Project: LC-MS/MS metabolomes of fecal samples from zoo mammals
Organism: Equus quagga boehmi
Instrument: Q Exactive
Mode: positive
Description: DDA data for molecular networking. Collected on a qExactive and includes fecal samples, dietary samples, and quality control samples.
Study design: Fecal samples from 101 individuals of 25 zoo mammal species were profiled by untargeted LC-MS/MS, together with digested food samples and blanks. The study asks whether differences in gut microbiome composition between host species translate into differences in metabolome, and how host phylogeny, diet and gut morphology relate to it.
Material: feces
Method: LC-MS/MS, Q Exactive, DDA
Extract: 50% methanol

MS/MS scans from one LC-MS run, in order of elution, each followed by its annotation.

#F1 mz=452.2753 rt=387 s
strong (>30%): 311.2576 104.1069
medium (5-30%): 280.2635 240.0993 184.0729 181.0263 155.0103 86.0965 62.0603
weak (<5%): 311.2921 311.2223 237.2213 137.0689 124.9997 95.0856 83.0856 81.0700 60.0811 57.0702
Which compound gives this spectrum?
Ion formula C21H43NO7P+; adduct and structure open. Likely class: Glycerophospholipids.
Fragment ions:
- 62.0603 C2H8NO+
- 86.0965 C5H12N+
- 104.1069 C5H14NO+
- 124.9997 C2H6O4P+
- 155.0103 C3H8O5P+
- 181.0263 C5H10O5P+
- 184.0729 C5H15NO4P+
- 240.0993 C8H19NO5P+
- 280.2635 C18H34NO+
- 311.2576 C19H35O3+

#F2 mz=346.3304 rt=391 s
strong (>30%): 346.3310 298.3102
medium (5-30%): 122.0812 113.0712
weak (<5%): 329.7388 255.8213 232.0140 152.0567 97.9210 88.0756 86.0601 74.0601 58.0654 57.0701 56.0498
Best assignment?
Ion formula C20H44NO3+; adduct and structure open. Likely class: Organonitrogen compounds.
Ranked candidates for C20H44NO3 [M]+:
- CCCCCCCCCCCCCCCC[N+](O)(CCO)CCO (in silico) 14%
- CCCCCCCCCCCCCCCC[N+](CO)(CO)CCO (in silico) 3%
- not listed 83%
Fragment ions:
- 56.0498 C3H6N+
- 57.0701 C4H9+
- 58.0654 C3H8N+
- 74.0601 C3H8NO+
- 86.0601 C4H8NO+
- 88.0756 C4H10NO+
- 122.0812 C4H12NO3+
- 298.3102 C19H40NO+ loss of CH4O2
- 346.3310 precursor

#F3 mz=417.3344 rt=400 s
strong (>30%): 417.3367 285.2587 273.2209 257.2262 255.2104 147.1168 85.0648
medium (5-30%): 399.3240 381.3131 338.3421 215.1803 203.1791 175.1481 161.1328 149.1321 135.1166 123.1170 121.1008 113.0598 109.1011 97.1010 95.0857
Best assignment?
Ion formula C27H45O3+; adduct and structure open.
Fragment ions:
- 85.0648 C5H9O+
- 95.0857 C7H11+
- 97.1010 C7H13+
- 109.1011 C8H13+
- 113.0598 C6H9O2+
- 121.1008 C9H13+
- 123.1170 C9H15+
- 135.1166 C10H15+
- 147.1168 C11H15+
- 149.1321 C11H17+
- 161.1328 C12H17+
- 175.1481 C13H19+
- 203.1791 C15H23+
- 215.1803 C16H23+
- 255.2104 C19H27+
- 257.2262 C19H29+
- 273.2209 C19H29O+
- 285.2587 C21H33+
- 399.3240 C27H43O2+ loss of H2O
- 417.3367 precursor

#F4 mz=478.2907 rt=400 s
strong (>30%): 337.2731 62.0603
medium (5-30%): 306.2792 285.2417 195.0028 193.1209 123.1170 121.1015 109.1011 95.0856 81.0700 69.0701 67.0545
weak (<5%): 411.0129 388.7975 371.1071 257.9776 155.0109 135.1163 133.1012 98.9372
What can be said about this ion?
[M+H]+ of LPE 18:2, C23H44NO7P (rule-based lipid annotation). The chain is known only by its carbons and double bonds.
Fragment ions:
- 62.0603 C2H8NO+
- 67.0545 C5H7+
- 69.0701 C5H9+
- 81.0700 C6H9+
- 95.0856 C7H11+
- 109.1011 C8H13+
- 121.1015 C9H13+
- 123.1170 C9H15+
- 133.1012 C10H13+
- 155.0109 C3H8O5P+
- 285.2417 C17H33O3+
- 306.2792 C20H36NO+
- 337.2731 C21H37O3+

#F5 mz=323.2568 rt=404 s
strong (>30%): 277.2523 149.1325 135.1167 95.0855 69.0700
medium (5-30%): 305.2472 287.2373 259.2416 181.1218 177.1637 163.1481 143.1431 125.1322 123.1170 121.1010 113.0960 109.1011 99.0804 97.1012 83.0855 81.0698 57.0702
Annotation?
Ion C20H35O3+, likely [M+H]+ of C20H34O3; structure open. Likely class: Prenol lipids.
Ranked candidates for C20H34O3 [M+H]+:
- Imbricatolic Acid, C=C1CCC2C(C)(C(=O)O)CCCC2(C)C1CCC(C)CCO 13%
- not listed 87%
Fragment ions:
- 57.0702 C4H9+
- 69.0700 C5H9+
- 81.0698 C6H9+
- 83.0855 C6H11+
- 95.0855 C7H11+
- 97.1012 C7H13+
- 99.0804 C6H11O+
- 109.1011 C8H13+
- 113.0960 C7H13O+
- 121.1010 C9H13+
- 123.1170 C9H15+
- 125.1322 C9H17+
- 135.1167 C10H15+
- 143.1431 C9H19O+
- 149.1325 C11H17+
- 163.1481 C12H19+
- 177.1637 C13H21+
- 181.1218 C11H17O2+
- 259.2416 C19H31+ loss of CH2O2 + H2O
- 277.2523 C19H33O+ loss of CH2O2
- 287.2373 C20H31O+ loss of 2 H2O
- 305.2472 C20H33O2+ loss of H2O
